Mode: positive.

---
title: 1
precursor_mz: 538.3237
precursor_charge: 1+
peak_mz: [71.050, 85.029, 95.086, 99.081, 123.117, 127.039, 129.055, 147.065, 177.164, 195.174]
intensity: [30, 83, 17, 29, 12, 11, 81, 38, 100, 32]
annotation: ["C4H7O+", "C4H5O2+", "C7H11+", null, "C9H15+", "C6H7O3+", "C6H9O3+", "C6H11O4+", "C13H21+", "C13H23O+"]
Result: Level 3: related to the [M+NH4]+ ion of a known compound, CC(O)C=CC1C(C)CC(OC2OC(COC3OCC(O)(CO)C3O)C(O)C(O)C2O)CC1(C)C, with +CH2 (+14.0157 Da). That gives C25H44O11 ([M+NH4]+). The link is tentative. Observed at 315 s.

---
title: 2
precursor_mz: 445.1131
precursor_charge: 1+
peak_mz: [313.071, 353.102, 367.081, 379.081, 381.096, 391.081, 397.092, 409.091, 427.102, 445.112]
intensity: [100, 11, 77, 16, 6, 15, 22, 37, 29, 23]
annotation: ["C17H13O6+", "C20H17O6+ (C2H4O4 lost)", "C20H15O7+ (C2H6O3 lost)", "C21H15O7+ (CH6O3 lost)", "C21H17O7+ (CH2O2 + H2O lost)", "C22H15O7+ (3 H2O lost)", "C21H17O8+ (CH4O2 lost)", "C22H17O8+ (2 H2O lost)", "C22H19O9+ (H2O lost)", "C22H21O10+ (precursor)"]
Result: Composition C22H21O10+; not identified further. Observed at 260 s.

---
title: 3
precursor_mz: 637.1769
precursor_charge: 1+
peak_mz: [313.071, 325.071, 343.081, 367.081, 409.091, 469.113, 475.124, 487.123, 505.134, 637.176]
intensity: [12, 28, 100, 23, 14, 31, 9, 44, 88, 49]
annotation: ["C17H13O6+", "C18H13O6+", "C18H15O7+", "C20H15O7+", "C22H17O8+", "C24H21O10+", "C23H23O11+", "C24H23O11+", "C24H25O12+", "C29H33O16+ (precursor)"]
Result: Ion C29H33O16+, likely [M+H]+ of C29H32O16; structure open. Likely class: Flavonoids. Observed at 301 s.

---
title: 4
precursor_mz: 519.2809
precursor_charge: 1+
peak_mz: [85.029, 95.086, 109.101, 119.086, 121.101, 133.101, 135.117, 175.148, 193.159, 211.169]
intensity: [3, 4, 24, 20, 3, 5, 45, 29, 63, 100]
annotation: [null, "C7H11+", "C8H13+", "C9H11+", null, "C10H13+", "C10H15+", "C13H19+", "C13H21O+", "C13H23O2+"]
Result: Composition C25H43O11+; not identified further. Observed at 276 s.

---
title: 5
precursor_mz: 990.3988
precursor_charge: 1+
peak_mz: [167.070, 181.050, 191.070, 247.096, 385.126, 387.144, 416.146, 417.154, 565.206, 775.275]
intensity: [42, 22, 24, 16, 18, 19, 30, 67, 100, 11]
annotation: ["C9H11O3+", "C9H9O4+", "C11H11O3+", "C14H15O4+", null, "C21H23O7+", "C22H24O8+•", "C22H25O8+", "C31H33O10+", null]
Result: Ion C48H64NO21+, likely [M+NH4]+ of C48H60O21; structure open. Observed at 311 s.

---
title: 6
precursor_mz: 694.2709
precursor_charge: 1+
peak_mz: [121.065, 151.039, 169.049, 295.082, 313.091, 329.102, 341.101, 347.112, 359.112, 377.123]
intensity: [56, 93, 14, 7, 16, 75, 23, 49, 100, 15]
annotation: ["C8H9O+", "C8H7O3+", "C8H9O4+", "C14H15O7+", "C14H17O8+", "C18H17O6+", "C19H17O6+", "C18H19O7+", "C19H19O7+", "C19H21O8+"]
Result: Ion C33H44NO15+, likely [M+NH4]+ of C33H40O15; structure open. Observed at 269 s.

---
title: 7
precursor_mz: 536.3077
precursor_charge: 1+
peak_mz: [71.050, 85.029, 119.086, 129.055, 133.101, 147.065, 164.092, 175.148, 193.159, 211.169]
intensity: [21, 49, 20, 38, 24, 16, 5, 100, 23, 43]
annotation: ["C4H7O+", "C4H5O2+", "C9H11+", "C6H9O3+", "C10H13+", "C6H11O4+", "C6H14NO4+", "C13H19+", "C13H21O+", "C13H23O2+"]
Result: Ion C25H46NO11+, likely [M+NH4]+ of C25H42O11; structure open. Observed at 279 s.

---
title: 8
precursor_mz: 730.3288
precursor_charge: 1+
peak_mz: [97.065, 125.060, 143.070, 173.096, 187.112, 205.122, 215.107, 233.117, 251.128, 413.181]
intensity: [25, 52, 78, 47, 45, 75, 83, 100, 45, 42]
annotation: ["C6H9O+", "C7H9O2+", "C7H11O3+", "C12H13O+", "C13H15O+", "C13H17O2+", "C14H15O2+", "C14H17O3+", "C14H19O4+", "C20H29O9+"]
Result: Ion C34H52NO16+, likely [M+NH4]+ of C34H48O16; structure open. Observed at 290 s.

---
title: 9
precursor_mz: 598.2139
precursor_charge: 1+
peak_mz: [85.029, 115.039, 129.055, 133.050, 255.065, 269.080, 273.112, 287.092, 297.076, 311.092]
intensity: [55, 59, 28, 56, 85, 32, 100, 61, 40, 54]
annotation: ["C4H5O2+", "C5H7O3+", "C6H9O3+", "C5H9O4+", "C15H11O4+", "C16H13O4+", "C16H17O4+", "C16H15O5+", "C17H13O5+", "C18H15O5+"]
Result: Ion C27H36NO14+, likely [M+NH4]+ of C27H32O14; structure open. Observed at 298 s.

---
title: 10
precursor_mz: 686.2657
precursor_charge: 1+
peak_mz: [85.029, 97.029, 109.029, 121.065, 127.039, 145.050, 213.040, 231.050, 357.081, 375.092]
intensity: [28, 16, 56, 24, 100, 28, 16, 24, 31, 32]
annotation: ["C4H5O2+", "C5H5O2+", "C6H5O2+", "C8H9O+", "C6H7O3+", "C6H9O4+", "C9H9O6+", "C9H11O7+", "C15H17O10+", "C15H19O11+"]
Result: Ion C31H44NO16+, likely [M+NH4]+ of C31H40O16; structure open. Observed at 252 s.
Structure candidates for C31H40O16 [M+NH4]+, most likely first: O=C(CC(=O)OCC1OC(OCCc2ccc(O)cc2)C(O)C(O)C1O)OCC1OC(OCCc2ccc(O)cc2)C(O)C(O)C1O (in silico) 0.13; none of these 0.87

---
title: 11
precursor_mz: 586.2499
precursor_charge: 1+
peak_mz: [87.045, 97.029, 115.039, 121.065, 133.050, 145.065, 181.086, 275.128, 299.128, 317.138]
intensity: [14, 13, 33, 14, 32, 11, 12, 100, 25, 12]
annotation: ["C4H7O2+", "C5H5O2+", "C5H7O3+", "C8H9O+", "C5H9O4+", "C10H9O+", "C10H13O3+", "C16H19O4+", "C18H19O4+", "C18H21O5+"]
Result: Ion C27H40NO13+, likely [M+NH4]+ of C27H36O13; structure open. Observed at 300 s.

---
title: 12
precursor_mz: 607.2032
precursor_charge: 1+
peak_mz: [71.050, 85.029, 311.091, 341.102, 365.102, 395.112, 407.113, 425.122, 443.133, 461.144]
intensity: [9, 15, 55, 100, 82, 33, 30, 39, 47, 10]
annotation: ["C4H7O+", "C4H5O2+", "C18H15O5+", "C19H17O6+", "C21H17O6+", "C22H19O7+", null, "C23H21O8+", "C23H23O9+", null]
Result: C29H34O14, seen as [M+H]+. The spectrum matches embinin, c1(=O)cc(-c2ccc(OC)cc2)oc2cc(OC)c(C3OC(CO)C(O)C(O)C3OC3OC(C)C(O)C(O)C3O)c(O)c12 (MSI level 2). A positional isomer or stereoisomer could give the same spectrum. Observed at 306 s.

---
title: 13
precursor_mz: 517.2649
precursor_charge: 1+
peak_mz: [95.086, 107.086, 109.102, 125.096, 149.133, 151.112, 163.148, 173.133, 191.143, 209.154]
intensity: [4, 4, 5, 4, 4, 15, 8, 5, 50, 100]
annotation: ["C7H11+", "C8H11+", "C8H13+", null, "C11H17+", "C10H15O+", "C12H19+", "C13H17+", "C13H19O+", "C13H21O2+"]
Result: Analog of Eriojaposide A (CC1=CC(=O)CC(C)(C)C1C=CC(C)OC1OC(COC2OCC(O)C(O)C2O)C(O)C(O)C1O); mass difference +14.0157, +CH2. So [M+H]+ of C25H40O11. Likely change: one more CH2 (methylated form or homolog). The scaffold is a hypothesis. Observed at 273 s.

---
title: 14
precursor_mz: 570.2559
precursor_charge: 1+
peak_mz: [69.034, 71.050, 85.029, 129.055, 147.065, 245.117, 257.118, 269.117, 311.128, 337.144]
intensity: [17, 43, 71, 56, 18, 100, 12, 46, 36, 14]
annotation: ["C4H5O+", "C4H7O+", "C4H5O2+", "C6H9O3+", "C6H11O4+", "C15H17O3+", "C16H17O3+", "C17H17O3+", "C19H19O4+", null]
Result: Ion C27H40NO12+, likely [M+NH4]+ of C27H36O12; structure open. Observed at 304 s.

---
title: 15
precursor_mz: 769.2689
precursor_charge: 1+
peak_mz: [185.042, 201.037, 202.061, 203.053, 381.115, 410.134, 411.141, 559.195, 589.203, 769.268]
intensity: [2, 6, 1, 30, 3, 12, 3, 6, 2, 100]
annotation: ["C6H10NaO5+", "C6H10NaO6+", null, "C6H12NaO6+", "C16H22NaO9+", "C21H23NaO7+•", "C21H24NaO7+", "C30H32NaO9+", "C31H34NaO10+", "C37H46NaO16+ (precursor)"]
Result: Ion C37H46NaO16+, likely [M+Na]+ of C37H46O16; structure open. Observed at 305 s.

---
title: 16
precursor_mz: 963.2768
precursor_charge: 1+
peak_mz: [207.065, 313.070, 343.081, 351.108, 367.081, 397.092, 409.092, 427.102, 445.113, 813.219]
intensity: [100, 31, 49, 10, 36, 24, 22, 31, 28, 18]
annotation: ["C11H11O4+", "C17H13O6+", "C18H15O7+", "C17H19O8+", "C20H15O7+", "C21H17O8+", "C22H17O8+", "C22H19O9+", "C22H21O10+", null]
Result: Ion C44H51O24+, likely [M+H]+ of C44H50O24; structure open. Observed at 264 s.

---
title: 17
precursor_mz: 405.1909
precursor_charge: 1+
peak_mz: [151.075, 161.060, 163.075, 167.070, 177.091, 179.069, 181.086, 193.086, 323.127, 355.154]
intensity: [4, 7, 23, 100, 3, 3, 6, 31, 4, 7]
annotation: ["C9H11O2+", "C10H9O2+", "C10H11O2+", "C9H11O3+", null, null, "C10H13O3+", "C11H13O3+", null, "C21H23O5+ (CH6O2 lost)"]
Result: Composition C22H29O7+; not identified further. Observed at 262 s.

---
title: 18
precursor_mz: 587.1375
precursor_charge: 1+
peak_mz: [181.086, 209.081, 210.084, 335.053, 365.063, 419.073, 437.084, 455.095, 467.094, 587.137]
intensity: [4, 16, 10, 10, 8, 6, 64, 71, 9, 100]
annotation: [null, null, null, "C17H12NaO6+", "C18H14NaO7+", "C21H16NaO8+", "C21H18NaO9+", "C21H20NaO10+", "C22H20NaO10+", "C26H28NaO14+ (precursor)"]
Result: C26H28O14, [M+Na]+: Isovitexin 2''-O-arabinoside or an isomer (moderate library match). O=c1cc(-c2ccc(O)cc2)oc2cc(O)c(C3OC(CO)C(O)C(O)C3OC3OCC(O)C(O)C3O)c(O)c12. Observed at 256 s.

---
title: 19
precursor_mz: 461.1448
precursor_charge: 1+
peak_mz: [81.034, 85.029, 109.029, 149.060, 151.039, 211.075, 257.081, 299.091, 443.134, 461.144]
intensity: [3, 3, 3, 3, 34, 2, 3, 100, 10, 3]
annotation: [null, null, null, null, "C8H7O3+", null, null, "C17H15O5+", "C23H23O9+ (H2O lost)", "C23H25O10+ (precursor)"]
Result: Composition C23H25O10+; not identified further. Observed at 272 s.

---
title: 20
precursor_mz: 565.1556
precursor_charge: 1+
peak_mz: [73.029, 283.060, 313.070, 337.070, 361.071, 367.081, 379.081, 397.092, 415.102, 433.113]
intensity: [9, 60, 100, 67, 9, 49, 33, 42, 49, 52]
annotation: ["C3H5O2+", "C16H11O5+", "C17H13O6+", "C19H13O6+", null, "C20H15O7+", null, "C21H17O8+", "C21H19O9+", "C21H21O10+"]
Result: Ion C26H29O14+, likely [M+H]+ of C26H28O14; structure open. Observed at 256 s.
Structure candidates for C26H28O14 [M+H]+, most likely first: O=c1cc(-c2ccc(O)cc2)oc2c(C3OC(CO)C(O)C(O)C3OC3OCC(O)C(O)C3O)c(O)cc(O)c12 0.34; Isovitexin 2''-O-arabinoside, O=c1cc(-c2ccc(O)cc2)oc2cc(O)c(C3OC(CO)C(O)C(O)C3OC3OCC(O)C(O)C3O)c(O)c12 0.13; none of these 0.53

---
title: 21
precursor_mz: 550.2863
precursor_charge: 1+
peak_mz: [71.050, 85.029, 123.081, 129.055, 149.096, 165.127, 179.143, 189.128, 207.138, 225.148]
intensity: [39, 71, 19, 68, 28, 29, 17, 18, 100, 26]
annotation: ["C4H7O+", "C4H5O2+", "C8H11O+", "C6H9O3+", "C10H13O+", "C11H17O+", "C12H19O+", "C13H17O+", "C13H19O2+", "C13H21O3+"]
Result: Ion C25H44NO12+, likely [M+NH4]+ of C25H40O12; structure open. Observed at 253 s.

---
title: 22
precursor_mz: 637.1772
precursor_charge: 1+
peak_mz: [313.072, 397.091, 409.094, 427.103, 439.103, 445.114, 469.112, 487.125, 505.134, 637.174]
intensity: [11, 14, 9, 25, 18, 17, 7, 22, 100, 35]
annotation: [null, "C21H17O8+", null, "C22H19O9+", "C23H19O9+", "C22H21O10+", "C24H21O10+", "C24H23O11+", "C24H25O12+", "C29H33O16+ (precursor)"]
Result: Ion C29H33O16+, likely [M+H]+ of C29H32O16; structure open. Observed at 269 s.

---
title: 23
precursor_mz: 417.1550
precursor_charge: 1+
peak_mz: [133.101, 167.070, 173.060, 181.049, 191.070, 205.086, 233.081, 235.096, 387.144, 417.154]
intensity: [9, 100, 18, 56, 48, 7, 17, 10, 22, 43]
annotation: ["C10H13+", "C9H11O3+", "C11H9O2+", "C9H9O4+", "C11H11O3+", "C12H13O3+", "C13H13O4+", "C13H15O4+", "C21H23O7+ (CH2O lost)", "C22H25O8+ (precursor)"]
Result: Composition C22H25O8+; not identified further. Observed at 310 s.

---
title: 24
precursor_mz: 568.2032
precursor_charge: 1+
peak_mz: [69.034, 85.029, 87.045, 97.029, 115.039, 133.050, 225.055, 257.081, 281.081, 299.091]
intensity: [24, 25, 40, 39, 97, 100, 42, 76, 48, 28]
annotation: ["C4H5O+", "C4H5O2+", "C4H7O2+", "C5H5O2+", "C5H7O3+", "C5H9O4+", "C14H9O3+", "C15H13O4+", "C17H13O4+", "C17H15O5+"]
Result: Ion C26H34NO13+, likely [M+NH4]+ of C26H30O13; structure open. Observed at 278 s.

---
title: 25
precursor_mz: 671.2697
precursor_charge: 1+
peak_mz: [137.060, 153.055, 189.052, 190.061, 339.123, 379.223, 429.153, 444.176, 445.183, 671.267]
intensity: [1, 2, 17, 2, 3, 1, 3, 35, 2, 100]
annotation: [null, "C8H9O3+", "C9H10NaO3+", null, "C20H19O5+", null, "C21H26NaO8+", "C22H29NaO8+•", "C22H30NaO8+", "C33H44NaO13+ (precursor)"]
Result: Ion C33H44NaO13+, likely [M+Na]+ of C33H44O13; structure open. Observed at 311 s.

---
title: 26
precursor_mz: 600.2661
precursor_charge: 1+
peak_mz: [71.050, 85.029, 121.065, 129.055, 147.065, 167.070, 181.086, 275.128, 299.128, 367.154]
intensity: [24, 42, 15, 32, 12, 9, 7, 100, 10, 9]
annotation: ["C4H7O+", "C4H5O2+", "C8H9O+", "C6H9O3+", "C6H11O4+", "C9H11O3+", "C10H13O3+", "C16H19O4+", "C18H19O4+", null]
Result: Ion C28H42NO13+, likely [M+NH4]+ of C28H38O13; structure open. Observed at 299 s.

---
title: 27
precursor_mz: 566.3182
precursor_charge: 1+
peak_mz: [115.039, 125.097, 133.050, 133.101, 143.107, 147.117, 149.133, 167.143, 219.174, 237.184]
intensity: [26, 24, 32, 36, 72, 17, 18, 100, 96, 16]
annotation: ["C5H7O3+", "C8H13O+", "C5H9O4+", "C10H13+", "C8H15O2+", "C11H15+", "C11H17+", "C11H19O+", "C15H23O+", "C15H25O2+"]
Result: Ion C26H48NO12+, likely [M+NH4]+ of C26H44O12; structure open. Observed at 296 s.

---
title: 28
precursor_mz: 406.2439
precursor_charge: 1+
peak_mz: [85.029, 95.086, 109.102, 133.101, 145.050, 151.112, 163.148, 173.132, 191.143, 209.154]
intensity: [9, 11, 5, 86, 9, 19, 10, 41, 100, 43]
annotation: ["C4H5O2+", "C7H11+", "C8H13+", "C10H13+", "C6H9O4+", "C10H15O+", "C12H19+", "C13H17+", "C13H19O+", "C13H21O2+"]
Result: Ion C19H36NO8+, likely [M+NH4]+ of C19H32O8; structure open. Observed at 255 s.
Structure candidates for C19H32O8 [M+NH4]+, most likely first: CC(=O)CCC1=C(C)C(OC2OC(CO)C(O)C(O)C2O)C(O)CC1(C)C 0.06; Icariside B8, CC(=O)CCC1=C(C)C(O)C(OC2OC(CO)C(O)C(O)C2O)CC1(C)C 0.06; CC(=O)CCC1C(C)=CC(OC2OC(CO)C(O)C(O)C2O)C(O)C1(C)C 0.03; none of these 0.85

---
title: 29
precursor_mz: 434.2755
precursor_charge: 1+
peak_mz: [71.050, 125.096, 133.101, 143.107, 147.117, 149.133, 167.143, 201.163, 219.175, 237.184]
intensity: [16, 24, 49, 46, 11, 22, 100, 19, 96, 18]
annotation: ["C4H7O+", "C8H13O+", "C10H13+", "C8H15O2+", "C11H15+", "C11H17+", "C11H19O+", "C15H21+", "C15H23O+", "C15H25O2+"]
Result: Ion C21H40NO8+, likely [M+NH4]+ of C21H36O8; structure open. Observed at 306 s.

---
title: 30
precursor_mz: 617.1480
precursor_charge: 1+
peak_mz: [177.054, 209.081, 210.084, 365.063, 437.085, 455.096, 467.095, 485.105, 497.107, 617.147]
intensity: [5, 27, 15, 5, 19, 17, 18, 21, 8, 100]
annotation: ["C10H9O3+", "C11H13O4+", null, "C18H14NaO7+", "C21H18NaO9+", "C21H20NaO10+", "C22H20NaO10+", "C22H22NaO11+", null, "C27H30NaO15+ (precursor)"]
Result: Ion C27H30NaO15+, likely [M+Na]+ of C27H30O15; structure open. Observed at 252 s.

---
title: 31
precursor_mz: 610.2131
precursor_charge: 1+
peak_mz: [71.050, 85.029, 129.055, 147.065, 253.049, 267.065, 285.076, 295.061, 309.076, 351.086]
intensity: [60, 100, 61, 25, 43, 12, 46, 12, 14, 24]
annotation: ["C4H7O+", "C4H5O2+", "C6H9O3+", "C6H11O4+", "C15H9O4+", "C16H11O4+", "C16H13O5+", "C17H11O5+", "C18H13O5+", null]
Result: Ion C28H36NO14+, likely [M+NH4]+ of C28H32O14; structure open. Observed at 299 s.

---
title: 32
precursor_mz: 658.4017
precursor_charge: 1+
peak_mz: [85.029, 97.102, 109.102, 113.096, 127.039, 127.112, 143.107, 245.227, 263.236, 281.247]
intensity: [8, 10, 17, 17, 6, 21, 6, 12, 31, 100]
annotation: ["C4H5O2+", "C7H13+", "C8H13+", "C7H13O+", "C6H7O3+", "C8H15O+", "C8H15O2+", "C18H29+", "C18H31O+", "C18H33O2+"]
Result: Ion C30H60NO14+, likely [M+NH4]+ of C30H56O14; structure open. Observed at 303 s.

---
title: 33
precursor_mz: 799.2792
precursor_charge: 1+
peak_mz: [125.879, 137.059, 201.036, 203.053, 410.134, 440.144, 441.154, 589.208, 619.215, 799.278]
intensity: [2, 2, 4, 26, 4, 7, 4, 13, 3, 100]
annotation: [null, "C8H9O2+", "C6H10NaO6+", "C6H12NaO6+", "C21H23NaO7+•", "C22H25NaO8+•", "C24H25O8+", null, "C32H36NaO11+", "C38H48NaO17+ (precursor)"]
Result: Ion C38H48NaO17+, likely [M+Na]+ of C38H48O17; structure open. Observed at 302 s.

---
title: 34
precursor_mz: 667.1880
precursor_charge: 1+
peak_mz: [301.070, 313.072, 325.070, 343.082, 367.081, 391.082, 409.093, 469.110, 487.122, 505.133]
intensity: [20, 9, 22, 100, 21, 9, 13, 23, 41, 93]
annotation: ["C16H13O6+", null, "C18H13O6+", "C18H15O7+", "C20H15O7+", null, "C22H17O8+", null, "C24H23O11+", "C24H25O12+"]
Result: Ion C30H35O17+, likely [M+H]+ of C30H34O17; structure open. Likely class: Flavonoids. Observed at 293 s.

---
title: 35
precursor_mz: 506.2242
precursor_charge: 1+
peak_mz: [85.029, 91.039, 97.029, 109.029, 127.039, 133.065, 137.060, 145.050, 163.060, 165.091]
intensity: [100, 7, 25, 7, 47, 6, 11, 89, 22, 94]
annotation: ["C4H5O2+", "C3H7O3+", "C5H5O2+", "C6H5O2+", "C6H7O3+", "C9H9O+", "C8H9O2+", "C6H9O4+", "C6H11O5+", "C10H13O2+"]
Result: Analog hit: a known compound | C=CCc1ccc(OC2OC(COC3OC(CO)C(O)C(O)C3O)C(O)C(O)C2O)c(O)c1 | [M+NH4]+ | delta +14.0157 | +CH2. Likely C22H32O12, observed as [M+NH4]+. Likely change: one more CH2 (methylated form or homolog). Observed at 273 s.

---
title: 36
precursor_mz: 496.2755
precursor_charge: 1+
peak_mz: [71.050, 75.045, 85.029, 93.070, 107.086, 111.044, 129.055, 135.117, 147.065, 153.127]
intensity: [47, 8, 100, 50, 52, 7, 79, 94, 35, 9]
annotation: ["C4H7O+", "C3H7O2+", "C4H5O2+", "C7H9+", "C8H11+", "C6H7O2+", "C6H9O3+", "C10H15+", "C6H11O4+", "C10H17O+"]
Result: Ion C22H42NO11+, likely [M+NH4]+ of C22H38O11; structure open. Observed at 252 s.

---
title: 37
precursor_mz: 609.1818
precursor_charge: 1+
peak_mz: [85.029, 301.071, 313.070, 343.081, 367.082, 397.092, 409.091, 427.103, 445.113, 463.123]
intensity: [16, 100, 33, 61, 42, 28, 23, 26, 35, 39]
annotation: ["C4H5O2+", "C16H13O6+", "C17H13O6+", "C18H15O7+", "C20H15O7+", "C21H17O8+", null, "C22H19O9+", "C22H21O10+", null]
Result: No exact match. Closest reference: embinin, COc1ccc(-c2cc(=O)c3c(O)c(C4OC(CO)C(O)C(O)C4OC4OC(C)C(O)C(O)C4O)c(OC)cc3o2)cc1 ([M+H]+ 607.2021), shifted by +1.9793 (+O -CH2). Ion C28H33O15+, neutral C28H32O15. Treat the relationship as a lead only. Observed at 266 s.

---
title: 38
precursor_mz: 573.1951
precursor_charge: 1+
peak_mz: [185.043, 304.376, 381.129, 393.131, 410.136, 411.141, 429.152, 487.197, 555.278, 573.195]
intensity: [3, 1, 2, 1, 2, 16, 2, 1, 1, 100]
annotation: ["C6H10NaO5+", null, null, "C21H22NaO6+", null, "C21H24NaO7+", "C21H26NaO8+", "C26H31O9+ (CH3NaO3 lost)", null, "C27H34NaO12+ (precursor)"]
Result: Ion C27H34NaO12+, likely [M+Na]+ of C27H34O12; structure open. Observed at 265 s.
Structure candidates for C27H34O12 [M+Na]+, most likely first: Tracheloside, COc1ccc(CC2COC(=O)C2(O)Cc2ccc(OC3OC(CO)C(O)C(O)C3O)c(OC)c2)cc1OC 0.12; Eucommin A, COc1cc(C2OCC3C(c4cc(OC)c(OC5OC(CO)C(O)C(O)C5O)c(OC)c4)OCC23)ccc1O 0.05; none of these 0.83

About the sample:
Source given for the study: Viridiplantae
Mass spectrometer: Orbitrap Fusion
Material: leaf
Setting: botanical garden, adult live plants
Data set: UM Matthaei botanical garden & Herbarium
